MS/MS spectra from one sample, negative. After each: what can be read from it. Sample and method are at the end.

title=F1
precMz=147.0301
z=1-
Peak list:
57.0345	35 (C3H5O- (loss of C2H2O4))
59.0139	35 (C2H3O2- (loss of C3H4O3))
71.0138	16
71.0502	22
72.9931	19
73.0295	26
75.0089	12
85.0297	100 (C4H5O2- (loss of CH2O3))
87.0089	95 (C3H3O3- (loss of C2H4O2))
101.0249	9 (C4H5O3- (loss of CH2O2))
103.0403	11 (C4H7O3- (loss of CO2))
124.8691	6
129.0198	25 (C5H5O4- (loss of H2O))
147.0300	23 (precursor)
Assignment: C5H8O5, [M-H]-: Citramalic acid or an isomer (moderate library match). CC(O)(CC(=O)O)C(=O)O. Class: Lipids and lipid-like molecules / Fatty Acyls. CE 27.5.

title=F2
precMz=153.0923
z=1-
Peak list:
59.0139	100 (C2H3O2- (loss of C7H10))
69.0346	3
81.0347	4
83.0134	3
95.0141	3
107.0501	4 (C7H7O- (loss of C2H6O))
108.0219	6
109.0296	63 (C6H5O2- (loss of C3H8))
109.0659	5 (C7H9O- (loss of C2H4O))
123.0089	6
125.0249	5
135.0447	4
135.0817	8 (C9H11O- (loss of H2O))
153.0923	47 (precursor)
Assignment: The ion is C9H13O2-. CE 27.5.

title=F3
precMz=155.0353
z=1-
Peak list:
68.9982	5 (C3HO2- (loss of C4H6O2))
71.0139	100 (C3H3O2- (loss of C4H4O2))
81.0347	10 (C5H5O- (loss of C2H2O3))
83.0138	7 (C4H3O2- (loss of C3H4O2))
85.0296	24 (C4H5O2- (loss of C3H2O2))
93.0348	11 (C6H5O- (loss of CH2O3))
99.0454	10 (C5H7O2- (loss of C2O2))
109.0297	13 (C6H5O2- (loss of CH2O2))
111.0451	5 (C6H7O2- (loss of CO2))
112.0168	5
113.0248	9 (C5H5O3- (loss of C2H2O))
127.0403	8 (C6H7O3- (loss of CO))
137.0245	14 (C7H5O3- (loss of H2O))
155.0353	13 (precursor)
Assignment: The ion is C7H7O4-. Class: Organooxygen compounds. CE 27.5.

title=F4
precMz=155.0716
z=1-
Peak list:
55.0188	19 (C3H3O-)
67.0189	7 (C4H3O- (loss of C4H8O2))
71.0139	3
83.0138	3
83.0504	5 (C5H7O- (loss of C3H4O2))
93.0347	8 (C6H5O- (loss of C2H6O2))
109.0663	2
111.0090	3
111.0455	2
111.0817	100 (C7H11O- (loss of CO2))
112.0849	5
113.0610	2
114.0568	2
155.0714	3 (precursor)
Assignment: Ion C8H11O3-, likely [M-H]- of C8H12O3; structure open. CE 27.5.

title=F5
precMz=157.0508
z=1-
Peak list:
59.0138	13 (C2H3O2- (loss of C5H6O2))
71.0502	5 (C4H7O- (loss of C3H2O3))
84.9934	3
99.0087	2
111.0820	2
113.0610	100 (C6H9O2- (loss of CO2))
114.0643	4
127.0037	2
157.0509	8 (precursor)
Assignment: Ion C7H9O4-, likely [M-H]- of C7H10O4; structure open. CE 27.5.
Chance of each structure for C7H10O4 [M-H]-: 2-ethylpent-2-enedioic acid, CCC(=CCC(=O)O)C(=O)O, p=0.08; hept-2-enedioic acid, O=C(O)C=CCCCC(=O)O, p=0.06; something else, p=0.86

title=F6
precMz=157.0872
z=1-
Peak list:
59.0138	100 (C2H3O2- (loss of C6H10O))
113.0610	5 (C6H9O2- (loss of C2H4O))
157.0872	10 (precursor)
Assignment: The ion is C8H13O3-. CE 27.5.

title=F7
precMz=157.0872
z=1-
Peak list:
59.0138	100 (C2H3O2- (loss of C6H10O))
113.0609	3
157.0874	9 (precursor)
Assignment: The ion is C8H13O3-. CE 27.5.

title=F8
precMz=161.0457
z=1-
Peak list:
57.0345	92 (C3H5O-)
59.0138	43 (C2H3O2-)
69.0667	11
71.0139	22 (C3H3O2- (loss of C3H6O3))
71.0503	28 (C4H7O- (loss of C2H2O4))
73.0295	10 (C3H5O2- (loss of C3H4O3))
85.0297	16 (C4H5O2- (loss of C2H4O3))
87.0089	13 (C3H3O3- (loss of C3H6O2))
99.0453	100 (C5H7O2- (loss of CH2O3))
101.0245	31 (C4H5O3- (loss of C2H4O2))
115.0403	13 (C5H7O3- (loss of CH2O2))
117.0560	19 (C5H9O3- (loss of CO2))
143.0351	36 (C6H7O4- (loss of H2O))
161.0457	45 (precursor)
Assignment: The ion is C6H9O5-. Class: Fatty Acyls. CE 27.5.

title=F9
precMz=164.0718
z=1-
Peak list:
72.0092	43 (C2H2NO2- (loss of C7H8))
119.0505	3 (C8H7O- (loss of CH3NO))
120.0536	6
121.0297	13 (C7H5O2- (loss of C2H5N))
147.0453	100 (C9H7O2- (loss of NH3))
148.0484	6
164.0718	43 (precursor)
Assignment: C9H11NO2, seen as [M-H]-. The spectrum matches Phenylalanine, c1ccc(CC(N)C(=O)O)cc1 (MSI level 2). Belongs to Organic acids and derivatives > Carboxylic acids and derivatives. CE 27.5.

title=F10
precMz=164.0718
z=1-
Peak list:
80.0507	4 (C5H6N- (loss of C4H4O2))
107.0377	1
108.0819	2 (C7H10N- (loss of C2O2))
120.0454	1 (C7H6NO- (loss of C2H4O))
120.0538	1
121.0296	3 (C7H5O2- (loss of C2H5N))
121.0535	4 (C7H7NO-•)
136.0406	3 (C7H6NO2- (loss of C2H4))
136.0769	18 (C8H10NO- (loss of CO))
137.0485	3 (C7H7NO2-•)
149.0482	5 (C8H7NO2-•)
152.0354	1
153.0432	2
164.0718	100 (precursor)
Assignment: Ion C9H10NO2-, likely [M-H]- of C9H11NO2; structure open. CE 27.5.

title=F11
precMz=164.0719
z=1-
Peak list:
72.0092	45 (C2H2NO2- (loss of C7H8))
91.0554	2
103.0553	5 (C8H7- (loss of CH3NO2))
147.0453	100 (C9H7O2- (loss of NH3))
148.0486	6
164.0719	40 (precursor)
Assignment: Best structure, with high confidence: Phenylalanine, NC(Cc1ccccc1)C(=O)O (C9H11NO2, [M-H]-). Class: Carboxylic acids and derivatives. CE 27.5.
Chance of each structure for C9H11NO2 [M-H]-: Phenylalanine, NC(Cc1ccccc1)C(=O)O, p=0.97; something else, p=0.03

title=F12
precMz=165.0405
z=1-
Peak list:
59.0139	9 (C2H3O2-)
71.0139	8 (C3H3O2- (loss of C2H6O4))
72.9931	7 (C2HO3- (loss of C3H8O3))
73.0294	3
75.0088	25 (C2H3O3- (loss of C3H6O3))
87.0088	100 (C3H3O3- (loss of C2H6O3))
89.0244	4
99.0089	12 (C4H3O3- (loss of CH6O3))
101.0243	4
105.0194	73 (C3H5O4- (loss of C2H4O2))
117.0193	3
129.0196	2
147.0299	7 (C5H7O5- (loss of H2O))
165.0405	47 (precursor)
Assignment: The ion is C5H9O6-. Class: Organooxygen compounds. CE 27.5.

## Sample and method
Organism listed for the study: Lygodium japonicum
Instrument: Q Exactive
Data set: Reference metabolome of Lygodium japonicum, several tissues, redundant spectra removed
